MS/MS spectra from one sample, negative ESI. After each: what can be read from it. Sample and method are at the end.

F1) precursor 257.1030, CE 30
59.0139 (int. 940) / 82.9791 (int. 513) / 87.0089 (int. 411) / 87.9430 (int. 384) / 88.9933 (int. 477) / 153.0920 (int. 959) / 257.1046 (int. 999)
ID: The ion is C12H17O6-. (p = 0.98). RT 977 s.
Fragment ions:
59.0139 C2H3O2-
87.0089 C3H3O3-
153.0920 C9H13O2-
257.1046 precursor

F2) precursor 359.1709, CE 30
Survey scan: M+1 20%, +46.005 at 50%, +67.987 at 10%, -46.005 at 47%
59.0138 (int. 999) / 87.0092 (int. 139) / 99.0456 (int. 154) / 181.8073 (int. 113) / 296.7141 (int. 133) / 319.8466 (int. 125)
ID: The ion is C17H27O8-. (p = 0.97). RT 977 s.
Fragment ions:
59.0138 C2H3O2-
87.0092 C3H3O3-
99.0456 C5H7O2-

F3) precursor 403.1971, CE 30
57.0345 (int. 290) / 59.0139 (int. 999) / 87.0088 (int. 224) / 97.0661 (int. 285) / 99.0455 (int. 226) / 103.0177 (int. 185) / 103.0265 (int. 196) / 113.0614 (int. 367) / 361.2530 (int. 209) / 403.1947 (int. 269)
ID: The ion is C19H31O9-. (p = 1.00). RT 977 s.
Fragment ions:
57.0345 C3H5O-
59.0139 C2H3O2-
87.0088 C3H3O3-
97.0661 C6H9O-
99.0455 C5H7O2-
113.0614 C6H9O2-
403.1947 precursor

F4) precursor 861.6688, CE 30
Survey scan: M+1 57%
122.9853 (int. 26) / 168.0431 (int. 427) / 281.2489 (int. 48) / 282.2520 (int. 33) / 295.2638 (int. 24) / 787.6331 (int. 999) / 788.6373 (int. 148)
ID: Lipid SM 40:1;O3 (C45H91N2O7P, [M+CH3COO]-); chains and positions are not fixed. (p = 0.96). RT 976 s.
Fragment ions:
168.0431 C4H11NO4P-
281.2489 C18H33O2-
787.6331 C44H88N2O7P-

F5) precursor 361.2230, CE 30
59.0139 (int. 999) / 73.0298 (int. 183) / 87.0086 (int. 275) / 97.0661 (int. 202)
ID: The ion is C18H33O7-. (p = 0.98). RT 976 s.
Fragment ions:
59.0139 C2H3O2-
73.0298 C3H5O2-
87.0086 C3H3O3-
97.0661 C6H9O-

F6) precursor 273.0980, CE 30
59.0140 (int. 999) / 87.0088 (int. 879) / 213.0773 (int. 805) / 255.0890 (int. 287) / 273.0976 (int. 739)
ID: The ion is C12H17O7-. (p = 0.99). RT 975 s.
Fragment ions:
59.0140 C2H3O2-
87.0088 C3H3O3-
213.0773 C10H13O5-
273.0976 precursor

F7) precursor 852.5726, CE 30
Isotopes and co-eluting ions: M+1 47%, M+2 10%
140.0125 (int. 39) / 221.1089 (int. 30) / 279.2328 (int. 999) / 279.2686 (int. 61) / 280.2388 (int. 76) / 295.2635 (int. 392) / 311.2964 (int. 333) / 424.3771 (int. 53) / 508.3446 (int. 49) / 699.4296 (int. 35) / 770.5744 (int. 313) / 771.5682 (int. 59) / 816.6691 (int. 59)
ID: No confident match or formula. RT 976 s.

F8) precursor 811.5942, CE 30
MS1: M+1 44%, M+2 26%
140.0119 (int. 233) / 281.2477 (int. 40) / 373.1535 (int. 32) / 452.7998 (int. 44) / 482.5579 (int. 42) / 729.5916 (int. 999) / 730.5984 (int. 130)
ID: Unknown. RT 975 s.

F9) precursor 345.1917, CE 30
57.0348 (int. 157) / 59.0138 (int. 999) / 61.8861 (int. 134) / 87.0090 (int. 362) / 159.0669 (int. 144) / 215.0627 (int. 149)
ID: The ion is C17H29O7-. (p = 0.98). RT 976 s.
Fragment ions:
57.0348 C3H5O-
59.0138 C2H3O2-
87.0090 C3H3O3-
159.0669 C7H11O4-

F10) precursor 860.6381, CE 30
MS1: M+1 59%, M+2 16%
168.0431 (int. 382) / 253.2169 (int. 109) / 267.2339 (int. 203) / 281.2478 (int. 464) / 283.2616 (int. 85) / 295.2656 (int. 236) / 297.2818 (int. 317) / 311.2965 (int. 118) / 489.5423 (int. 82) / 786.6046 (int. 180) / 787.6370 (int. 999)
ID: PC 17:1_20:0, C45H88NO8P, [M+CH3COO]-; phosphatidylcholine by its class-specific fragments. Double-bond positions are not determined. RT 976 s.
Fragment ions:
168.0431 C4H11NO4P-
253.2169 C16H29O2-
267.2339 C17H31O2-
281.2478 C18H33O2-
311.2965 C20H39O2-

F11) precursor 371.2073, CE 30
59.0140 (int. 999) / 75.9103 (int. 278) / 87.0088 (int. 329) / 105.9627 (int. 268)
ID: The ion is C19H31O7-. (p = 0.96). RT 976 s.
Fragment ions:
59.0140 C2H3O2-
87.0088 C3H3O3-

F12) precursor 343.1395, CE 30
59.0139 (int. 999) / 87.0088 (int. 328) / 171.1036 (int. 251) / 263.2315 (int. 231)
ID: The ion is C16H23O8-. (p = 0.93). RT 977 s.
Fragment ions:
59.0139 C2H3O2-
87.0088 C3H3O3-
171.1036 C9H15O3-

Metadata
Source: Caenorhabditis elegans
Mass spectrometer: Thermo Orbitrap ID-X Tribrid
Sample metadata: material: whole worms (day 1 adults); time: day 1 adult; medium: NGM plates with OP50, 51 mM NaCl; method: negative mode lipidomics, C18; genotype: osm-8(dr170) mutant; sample source: C.Elegans tissue
Project: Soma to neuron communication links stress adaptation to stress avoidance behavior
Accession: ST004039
